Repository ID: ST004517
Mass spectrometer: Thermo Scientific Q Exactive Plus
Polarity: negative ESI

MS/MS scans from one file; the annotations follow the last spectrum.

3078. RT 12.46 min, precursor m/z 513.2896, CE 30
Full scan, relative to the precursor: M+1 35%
57.0346   5 "C3H5O-" / 61.9881   7 / 96.9599   100 "HO4S-" / 513.2908   80 "C27H45O7S- (precursor)"
3083. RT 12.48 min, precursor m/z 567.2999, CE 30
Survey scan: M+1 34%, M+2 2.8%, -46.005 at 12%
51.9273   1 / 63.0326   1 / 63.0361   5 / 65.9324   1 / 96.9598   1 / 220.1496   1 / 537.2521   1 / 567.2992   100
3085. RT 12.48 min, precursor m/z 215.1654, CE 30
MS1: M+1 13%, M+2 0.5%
57.0346   7 "C3H5O-" / 68.0114   2 / 71.0500   2 / 84.0214   2 / 122.8940   4 / 141.1283   3 "C9H17O-" / 169.1597   47 "C11H21O-" / 170.1631   2 / 179.1440   6 "C12H19O-" / 186.8976   5 / 197.1546   26 "C12H21O2-" / 213.1498   7 / 215.1651   100 "C12H23O3- (precursor)"
3087. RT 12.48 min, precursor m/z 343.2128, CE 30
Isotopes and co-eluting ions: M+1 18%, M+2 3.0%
97.0654   3 "C6H9O-" / 99.0815   10 "C6H11O-" / 125.0608   4 "C7H9O2-" / 125.0968   4 "C8H13O-" / 143.0711   6 "C7H11O3-" / 163.1129   4 "C11H15O-" / 181.1231   12 "C11H17O2-" / 199.1341   7 "C11H19O3-" / 207.9202   2 / 243.1235   4 "C12H19O5-" / 281.2120   4 "C17H29O3-" / 314.1011   2 / 325.2028   15 "C18H29O5-" / 343.2127   100 "C18H31O6- (precursor)"
3099. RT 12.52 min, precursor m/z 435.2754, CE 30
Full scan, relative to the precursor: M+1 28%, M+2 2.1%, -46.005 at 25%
389.2695   100 "C24H37O4-" / 390.2729   10
3121. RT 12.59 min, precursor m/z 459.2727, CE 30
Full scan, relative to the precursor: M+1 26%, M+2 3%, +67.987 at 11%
51.0325   5 / 68.0951   3 / 391.2849   76 "C24H39O4-" / 392.2888   6 / 409.2947   6 / 459.2723   100 "C25H40NaO6- (precursor)"
3126. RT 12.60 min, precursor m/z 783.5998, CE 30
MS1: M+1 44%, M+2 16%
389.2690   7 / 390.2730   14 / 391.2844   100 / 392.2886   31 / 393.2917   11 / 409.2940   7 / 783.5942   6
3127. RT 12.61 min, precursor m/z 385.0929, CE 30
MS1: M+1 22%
121.0293   100 "C7H5O2-" / 181.0655   3 / 193.0504   16 "C10H9O4-" / 225.0557   5 "C14H9O3-" / 313.0715   23 "C17H13O6-" / 385.0924   53 "C20H17O8- (precursor)"
3139. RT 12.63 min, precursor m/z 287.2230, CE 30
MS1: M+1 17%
59.0139   9 "C2H3O2-" / 84.9906   2 / 85.0658   2 "C5H9O-" / 109.1036   2 / 113.0606   2 "C6H9O2-" / 127.0720   2 / 155.1438   4 "C10H19O-" / 161.1865   2 / 185.1546   2 "C11H21O2-" / 227.2017   2 "C14H27O2-" / 241.2161   5 "C15H29O2-" / 250.8496   2 / 285.2066   3 / 287.2226   100 "C16H31O4- (precursor)"
3150. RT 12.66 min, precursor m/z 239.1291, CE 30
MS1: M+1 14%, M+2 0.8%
101.0606   6 "C5H9O2-" / 111.0814   3 / 154.0634   30 "C8H10O3-•" / 167.1439   9 "C11H19O-" / 179.1075   3 / 182.0583   3 / 195.1389   100 "C12H19O2-" / 196.1423   4 / 239.1287   7 "C13H19O4- (precursor)"
3155. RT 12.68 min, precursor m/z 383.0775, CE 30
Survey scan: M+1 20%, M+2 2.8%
67.9642   4 / 121.0294   95 "C7H5O2-" / 181.0657   4 "C13H9O-" / 191.0347   13 "C10H7O4-" / 225.0556   11 "C14H9O3-" / 251.0709   5 "C16H11O3-" / 295.0608   10 "C17H11O5-" / 311.0925   15 "C18H15O5-" / 313.0718   21 "C17H13O6-" / 339.0873   15 "C19H15O6-" / 383.0771   100 "C20H15O8- (precursor)"
3165. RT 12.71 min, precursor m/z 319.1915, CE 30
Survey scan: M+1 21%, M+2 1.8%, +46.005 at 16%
121.0293   1 "C7H5O2-" / 122.0370   5 "C7H6O2-•" / 135.0450   21 "C8H7O2-" / 136.0524   2 / 149.0608   4 "C9H9O2-" / 150.0685   20 "C9H10O2-•" / 151.0719   1 / 163.0763   13 "C10H11O2-" / 183.1388   3 "C11H19O2-" / 275.2014   6 "C18H27O2-" / 276.2059   1 / 301.1813   6 "C19H25O3-" / 304.1675   2 / 319.1911   100 "C19H27O4- (precursor)"
3186. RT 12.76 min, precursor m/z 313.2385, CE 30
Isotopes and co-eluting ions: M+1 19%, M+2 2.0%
58.0060   1 / 99.0814   8 "C6H11O-" / 127.0762   2 "C7H11O2-" / 129.0919   17 "C7H13O2-" / 183.1388   31 "C11H19O2-" / 184.1423   1 / 195.1389   3 "C12H19O2-" / 277.2166   3 "C18H29O2-" / 295.2276   8 "C18H31O3-" / 313.2383   100 "C18H33O4- (precursor)"
3194. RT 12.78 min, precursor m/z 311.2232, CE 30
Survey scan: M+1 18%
68.0704   3 / 68.0745   5 / 127.1122   3 "C8H15O-" / 139.1129   11 "C9H15O-" / 171.1025   40 "C9H15O3-" / 183.0118   3 / 183.1025   4 "C10H15O3-" / 185.1178   10 "C10H17O3-" / 201.1128   6 "C10H17O4-" / 211.1340   4 "C12H19O3-" / 275.2018   3 "C18H27O2-" / 293.2122   25 "C18H29O3-" / 294.2161   2 / 311.2226   100 "C18H31O4- (precursor)"
3202. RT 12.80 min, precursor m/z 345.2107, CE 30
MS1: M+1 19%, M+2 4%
74.9910   7 "C2H3OS-" / 129.0742   5 "C7H13S-" / 147.0849   3 "C7H15OS-" / 155.0899   1 "C9H15S-" / 167.1074   3 "C10H15O2-" / 171.1027   5 "C9H15O3-" / 193.1234   2 "C12H17O2-" / 197.1181   15 "C11H17O3-" / 201.0955   7 "C10H17O2S-" / 219.1060   1 "C10H19O3S-" / 227.1112   4 "C12H19O2S-" / 293.2132   2 / 327.1985   1 "C18H31O3S-" / 345.2103   100 "C18H33O4S- (precursor)"
3222. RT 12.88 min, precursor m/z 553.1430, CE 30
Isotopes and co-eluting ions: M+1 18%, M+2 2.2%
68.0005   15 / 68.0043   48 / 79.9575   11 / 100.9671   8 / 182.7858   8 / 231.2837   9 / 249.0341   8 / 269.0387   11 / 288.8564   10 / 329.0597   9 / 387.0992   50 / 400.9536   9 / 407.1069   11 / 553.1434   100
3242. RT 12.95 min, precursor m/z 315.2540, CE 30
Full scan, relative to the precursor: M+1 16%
127.1123   1 "C8H15O-" / 141.1283   2 "C9H17O-" / 143.1069   1 / 155.1074   1 "C9H15O2-" / 171.1027   2 "C9H15O3-" / 171.1388   1 "C10H19O2-" / 201.1130   1 "C10H17O4-" / 279.2325   1 "C18H31O2-" / 295.2267   1 / 297.2425   5 "C18H33O3-" / 313.2388   6 / 315.2537   100 "C18H35O4- (precursor)"
3256. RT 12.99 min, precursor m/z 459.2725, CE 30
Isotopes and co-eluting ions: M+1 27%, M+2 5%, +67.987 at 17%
51.0320   6 / 391.2848   80 "C24H39O4-" / 392.2881   7 / 409.2952   7 / 413.2679   2 / 459.2722   100 "C25H40NaO6- (precursor)"
3267. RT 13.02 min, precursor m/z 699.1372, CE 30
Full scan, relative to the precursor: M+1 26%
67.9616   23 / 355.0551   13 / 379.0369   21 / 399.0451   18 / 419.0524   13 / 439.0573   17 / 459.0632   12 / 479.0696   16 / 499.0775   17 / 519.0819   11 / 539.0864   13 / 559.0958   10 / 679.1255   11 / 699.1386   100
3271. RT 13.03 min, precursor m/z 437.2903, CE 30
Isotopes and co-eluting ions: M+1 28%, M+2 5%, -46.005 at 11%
391.2848   100 "C24H39O4-" / 392.2883   9 / 409.2953   8 "C24H41O5-"

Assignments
3078 (513.2896): Ion C27H45O7S-, likely [M-H]- of C27H46O7S; structure open. Class: Steroids and steroid derivatives.
Chance of each structure for C27H46O7S [M-H]-: eurysterol A sulfonic acid, CC(C)CCCC(C)C1CCC2C1(C)CCC1C23CC(O)C2(O)CC(OS(=O)(=O)O)CCC12CO3: 0.09; CC(C)CCCC(C)C1CCC2C3=CC(OS(=O)(=O)O)C4(O)CC(O)CCC4(C)C3(O)CCC21C: 0.09; CC(C)CC(O)CC(C)C1CCC2C3CC4OC45C(O)C(OS(=O)(=O)O)CCC5(C)C3CCC12C: 0.05; CC(CC=CC(C)C1CCC2C1(C)CCC1C3(C)CCC(O)CC3CC(O)C12O)COS(=O)(=O)O: 0.04; other: 0.73
3083 (567.2999): No annotation.
3085 (215.1654): The ion is C12H23O3-.
3087 (343.2128): The ion is C18H31O6-.
3099 (435.2754): The ion is C25H39O6-. Class: Steroids and steroid derivatives.
3121 (459.2727): The ion is C25H40NaO6-. This ion alone may not settle the call.
3126 (783.5998): Not annotated.
3127 (385.0929): Ion C20H17O8-, likely [M-H]- of C20H18O8; structure open.
3139 (287.2230): The ion is C16H31O4-.
3150 (239.1291): Ion C13H19O4-, likely [M-H]- of C13H20O4; structure open.
Chance of each structure for C13H20O4 [M-H]-: CC(C)CC(=O)C1=C(O)C(CC(C)C)OC1=O: 0.07; CC(C)(C)C(=O)C1(O)OC(=O)C=C1C(C)(C)C (in silico): 0.07; other: 0.86
3155 (383.0775): Ion C20H15O8-, likely [M-H]- of C20H16O8; structure open.
Chance of each structure for C20H16O8 [M-H]-: O=C1OCCOC(=O)c2ccc(cc2)C(=O)OCCOC(=O)c2ccc1cc2: 0.34; O=C1OCCOC(=O)c2ccccc2C(=O)OCCOC(=O)c2ccccc21: 0.15; O=C1OCCOC(=O)c2cccc(c2)C(=O)OCCOC(=O)c2cccc1c2: 0.09; other: 0.42
3165 (319.1915): The ion is C19H27O4-.
3186 (313.2385): C18H34O4, seen as [M-H]-: FA 18:1;O2. Only the carbons, unsaturation and extra oxygens of the chain are known. Compound class: fatty acid.
3194 (311.2232): The ion is C18H31O4-.
3202 (345.2107): Ion C18H33O4S-, likely [M-H]- of C18H34O4S; structure open. Class: Fatty Acyls.
3222 (553.1430): No annotation.
3242 (315.2540): [M-H]- of 9,10-Dihydroxystearic acid (C18H36O4); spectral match. C(CCCCC(O)C(O)CCCCCCCC)CCC(=O)O Branching and double-bond position are not determined by this spectrum. (Fatty Acyls)
3256 (459.2725): The ion is C25H40NaO6-. This ion alone may not settle the call.
3267 (699.1372): No annotation.
3271 (437.2903): The ion is C25H41O6-. Class: Steroids and steroid derivatives.
